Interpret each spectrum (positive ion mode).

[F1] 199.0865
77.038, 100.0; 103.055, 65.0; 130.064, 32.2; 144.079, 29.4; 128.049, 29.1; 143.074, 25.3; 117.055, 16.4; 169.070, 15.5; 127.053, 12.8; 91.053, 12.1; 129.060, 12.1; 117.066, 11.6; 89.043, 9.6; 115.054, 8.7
Ion C12H11N2O+, likely [M+H]+ of C12H10N2O; structure open. Retention 159 s.
Peak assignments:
- 144.079: C10H10N+ (C2HNO lost)
- 130.064: C9H8N+ (C3H3NO lost)
- 128.049: C9H6N+ (C3H5NO lost)
- 127.053: C10H7+ (C2H4N2O lost)
- 115.054: C9H7+ (C3H4N2O lost)
- 103.055: C8H7+ (C4H4N2O lost)
- 91.053: C7H7+ (C5H4N2O lost)
- 77.038: C6H5+ (C6H6N2O lost)
Chance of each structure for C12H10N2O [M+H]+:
- Harmol, Cc1[nH]ccc2c1[nH]c1cc(=O)ccc12 (0.15)
- none of these (0.85)

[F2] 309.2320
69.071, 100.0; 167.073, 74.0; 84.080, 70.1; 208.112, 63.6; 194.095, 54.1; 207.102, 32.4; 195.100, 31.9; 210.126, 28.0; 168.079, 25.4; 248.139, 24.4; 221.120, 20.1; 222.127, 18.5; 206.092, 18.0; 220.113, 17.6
The ion is C21H29N2+. Retention 155 s.
Peak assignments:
- 222.127: C16H16N+ (C5H13N lost)
- 210.126: C15H16N+ (C6H13N lost)
- 208.112: C15H14N+ (C6H15N lost)
- 194.095: C14H12N+ (C7H17N lost)
- 84.080: C5H10N+
- 69.071: C5H9+
Chance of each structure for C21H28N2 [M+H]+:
- 9-Deacetoxyfumigaclavine C, C=CC(C)(C)c1[nH]c2cccc3c2c1CC1C3CC(C)CN1C (0.20)
- C=CC(C)(C)c1[nH]c2cccc3c2c1CC1NCC(C)C(C)C31 (0.05)
- none of these (0.75)

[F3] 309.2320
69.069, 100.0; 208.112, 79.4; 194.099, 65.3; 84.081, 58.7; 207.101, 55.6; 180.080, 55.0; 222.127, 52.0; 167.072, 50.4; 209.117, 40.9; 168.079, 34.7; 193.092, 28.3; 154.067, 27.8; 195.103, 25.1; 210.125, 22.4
The ion is C21H29N2+. Retention 147 s.
Peak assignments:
- 222.127: C16H16N+ (C5H13N lost)
- 210.125: C15H16N+ (C6H13N lost)
- 208.112: C15H14N+ (C6H15N lost)
- 180.080: C13H10N+ (C8H19N lost)
- 168.079: C12H10N+ (C9H19N lost)
- 84.081: C5H10N+
- 69.069: C5H9+
Chance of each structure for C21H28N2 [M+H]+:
- 9-Deacetoxyfumigaclavine C, C=CC(C)(C)c1[nH]c2cccc3c2c1CC1C3CC(C)CN1C (0.20)
- C=CC(C)(C)c1[nH]c2cccc3c2c1CC1NCC(C)C(C)C31 (0.05)
- none of these (0.75)

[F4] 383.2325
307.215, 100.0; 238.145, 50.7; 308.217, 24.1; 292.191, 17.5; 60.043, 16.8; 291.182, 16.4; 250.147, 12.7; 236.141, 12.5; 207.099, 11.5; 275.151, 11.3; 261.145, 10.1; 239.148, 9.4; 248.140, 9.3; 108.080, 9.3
Ion C23H31N2O3+, likely [M+H]+ of C23H30N2O3; structure open. Retention 150 s.
Peak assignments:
- 307.215: C21H27N2+ (C2H4O3 lost)
- 292.191: C17H26NO3+ (C6H5N lost)
- 291.182: C20H23N2+ (C3H8O3 lost)
- 261.145: C16H21O3+ (C7H10N2 lost)
- 238.145: C13H20NO3+ (C10H11N lost)
- 236.141: C17H18N+ (C6H13NO3 lost)
- 207.099: C12H15O3+ (C11H16N2 lost)
- 108.080: C7H10N+
- 60.043: C2H6NO+

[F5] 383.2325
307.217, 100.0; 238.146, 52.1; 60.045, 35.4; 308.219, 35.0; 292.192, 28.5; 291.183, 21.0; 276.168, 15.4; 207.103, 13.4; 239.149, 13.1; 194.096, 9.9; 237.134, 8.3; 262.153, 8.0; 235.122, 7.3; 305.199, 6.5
Ion C23H31N2O3+, likely [M+H]+ of C23H30N2O3; structure open. Retention 149 s.
Peak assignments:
- 307.217: C21H27N2+ (C2H4O3 lost)
- 305.199: C21H25N2+ (C2H6O3 lost)
- 292.192: C17H26NO3+ (C6H5N lost)
- 291.183: C20H23N2+ (C3H8O3 lost)
- 235.122: C16H15N2+ (C7H16O3 lost)
- 194.096: C14H12N+ (C9H19NO3 lost)
- 60.045: C2H6NO+

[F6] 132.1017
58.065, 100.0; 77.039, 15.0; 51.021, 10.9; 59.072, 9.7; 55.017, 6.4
The ion is C6H14NO2+. Retention 96 s.
Peak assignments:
- 58.065: C3H8N+ (C3H6O2 lost)
- 55.017: C3H3O+ (C3H11NO lost)
- 51.021: C4H3+ (C2H11NO2 lost)
Chance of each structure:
- Alanine betaine, CC(C(=O)[O-])[N+](C)(C)C as [M+H]+ (0.29)
- (2-methoxy-2-oxoethyl)-trimethylazanium, COC(=O)C[N+](C)(C)C as [M]+ (0.06)
- Beta-alanine betaine, C[N+](C)(C)CCC(=O)[O-] as [M+H]+ (0.05)
- (3-hydroxy-2-oxopropyl)-trimethylazanium, C[N+](C)(C)CC(=O)CO as [M]+ (0.03)
- none of these (0.57)

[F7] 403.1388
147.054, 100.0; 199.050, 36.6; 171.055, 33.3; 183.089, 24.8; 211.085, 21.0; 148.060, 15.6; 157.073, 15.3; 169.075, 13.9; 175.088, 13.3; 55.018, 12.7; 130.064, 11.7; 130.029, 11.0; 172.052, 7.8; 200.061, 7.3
Ion C22H19N4O4+, likely [M+H]+ of C22H18N4O4; structure open. Retention 140 s.
Peak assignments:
- 211.085: C13H11N2O+ (C9H8N2O3 lost)
- 199.050: C11H7N2O2+
- 175.088: C10H11N2O+
- 171.055: C10H7N2O+
- 169.075: C11H9N2+
- 147.054: C8H7N2O+
- 130.064: C9H8N+
- 55.018: C3H3O+
Chance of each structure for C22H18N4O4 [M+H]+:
- chaetominine, CC1C(=O)N2c3ccccc3C3(O)CC(n4cnc5ccccc5c4=O)C(=O)N1C23 (0.23)
- Tryptoquivaline F, CC1NC2N(C1=O)c1ccccc1C21CC(n2cnc3ccccc3c2=O)C(=O)O1 (0.11)
- none of these (0.66)

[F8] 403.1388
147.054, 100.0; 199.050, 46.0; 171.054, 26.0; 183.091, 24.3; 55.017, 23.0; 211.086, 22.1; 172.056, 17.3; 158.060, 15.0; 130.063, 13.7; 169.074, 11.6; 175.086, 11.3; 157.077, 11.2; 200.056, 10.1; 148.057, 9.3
Ion C22H19N4O4+, likely [M+H]+ of C22H18N4O4; structure open. Retention 140 s.
Peak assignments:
- 211.086: C13H11N2O+ (C9H8N2O3 lost)
- 199.050: C11H7N2O2+
- 183.091: C12H11N2+
- 175.086: C10H11N2O+
- 171.054: C10H7N2O+
- 169.074: C11H9N2+
- 158.060: C10H8NO+
- 147.054: C8H7N2O+
- 130.063: C9H8N+
- 55.017: C3H3O+
Chance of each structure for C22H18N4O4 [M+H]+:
- chaetominine, CC1C(=O)N2c3ccccc3C3(O)CC(n4cnc5ccccc5c4=O)C(=O)N1C23 (0.23)
- Tryptoquivaline F, CC1NC2N(C1=O)c1ccccc1C21CC(n2cnc3ccccc3c2=O)C(=O)O1 (0.11)
- none of these (0.66)

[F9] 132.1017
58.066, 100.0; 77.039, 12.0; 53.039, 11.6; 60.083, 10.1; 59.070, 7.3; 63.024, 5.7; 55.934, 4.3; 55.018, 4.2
The ion is C6H14NO2+. Retention 96 s.
Peak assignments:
- 63.024: C5H3+ (CH11NO2 lost)
- 58.066: C3H8N+ (C3H6O2 lost)
- 55.018: C3H3O+ (C3H11NO lost)
- 53.039: C4H5+ (C2H9NO2 lost)
Chance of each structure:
- Alanine betaine, CC(C(=O)[O-])[N+](C)(C)C as [M+H]+ (0.28)
- (2-methoxy-2-oxoethyl)-trimethylazanium, COC(=O)C[N+](C)(C)C as [M]+ (0.06)
- Beta-alanine betaine, C[N+](C)(C)CCC(=O)[O-] as [M+H]+ (0.05)
- (3-hydroxy-2-oxopropyl)-trimethylazanium, C[N+](C)(C)CC(=O)CO as [M]+ (0.03)
- none of these (0.58)

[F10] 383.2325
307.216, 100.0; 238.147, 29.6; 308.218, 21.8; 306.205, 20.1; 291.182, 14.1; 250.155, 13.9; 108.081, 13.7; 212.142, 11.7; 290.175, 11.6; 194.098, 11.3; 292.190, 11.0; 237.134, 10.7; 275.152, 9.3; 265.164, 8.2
Ion C23H31N2O3+, likely [M+H]+ of C23H30N2O3; structure open. Retention 155 s.
Peak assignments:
- 307.216: C21H27N2+ (C2H4O3 lost)
- 306.205: C18H28NO3+ (C5H3N lost)
- 292.190: C17H26NO3+ (C6H5N lost)
- 290.175: C17H24NO3+ (C6H7N lost)
- 212.142: C15H18N+ (C8H13NO3 lost)
- 108.081: C7H10N+

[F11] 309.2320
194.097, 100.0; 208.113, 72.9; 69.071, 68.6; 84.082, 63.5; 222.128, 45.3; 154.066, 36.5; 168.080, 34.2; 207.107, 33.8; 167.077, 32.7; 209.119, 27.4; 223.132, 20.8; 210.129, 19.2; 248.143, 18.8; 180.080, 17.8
Ion C21H29N2+, likely [M+H]+ of C21H28N2; structure open. Retention 152 s.
Peak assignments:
- 222.128: C16H16N+ (C5H13N lost)
- 210.129: C15H16N+ (C6H13N lost)
- 208.113: C15H14N+ (C6H15N lost)
- 194.097: C14H12N+ (C7H17N lost)
- 180.080: C13H10N+ (C8H19N lost)
- 168.080: C12H10N+ (C9H19N lost)
- 154.066: C11H8N+ (C10H21N lost)
- 84.082: C5H10N+
- 69.071: C5H9+
Chance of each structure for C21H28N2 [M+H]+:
- 9-Deacetoxyfumigaclavine C, C=CC(C)(C)c1[nH]c2cccc3c2c1CC1C3CC(C)CN1C (0.25)
- C=CC(C)(C)c1[nH]c2cccc3c2c1CC1NCC(C)C(C)C31 (0.06)
- none of these (0.69)

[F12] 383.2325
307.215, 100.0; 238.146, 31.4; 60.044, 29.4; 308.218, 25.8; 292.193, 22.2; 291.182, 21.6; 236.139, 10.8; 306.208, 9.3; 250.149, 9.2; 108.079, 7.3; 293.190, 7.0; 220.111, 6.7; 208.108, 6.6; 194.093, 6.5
Ion C23H31N2O3+, likely [M+H]+ of C23H30N2O3; structure open. Retention 149 s.
Peak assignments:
- 307.215: C21H27N2+ (C2H4O3 lost)
- 293.190: C21H25O+ (C2H6N2O2 lost)
- 220.111: C16H14N+ (C7H17NO3 lost)
- 108.079: C7H10N+
- 60.044: C2H6NO+

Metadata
Organisms in the study include: Scopulariopsis sp, Beauveria sp.
Acquired on: 6545 Quadrupole Time-of-Flight
Study design: Extracts of many fungi co-isolated from a mullet fish gut were compared by GNPS molecular networking to find producers of scopularide lipodepsipeptides. The runs are extracts of different fungal isolates, with no replicated comparison groups.
Strain: CMB-F036
Material: fungal culture extract
Extract: ethyl acetate
Study: FISH LIBRARY Lipodepsipeptides
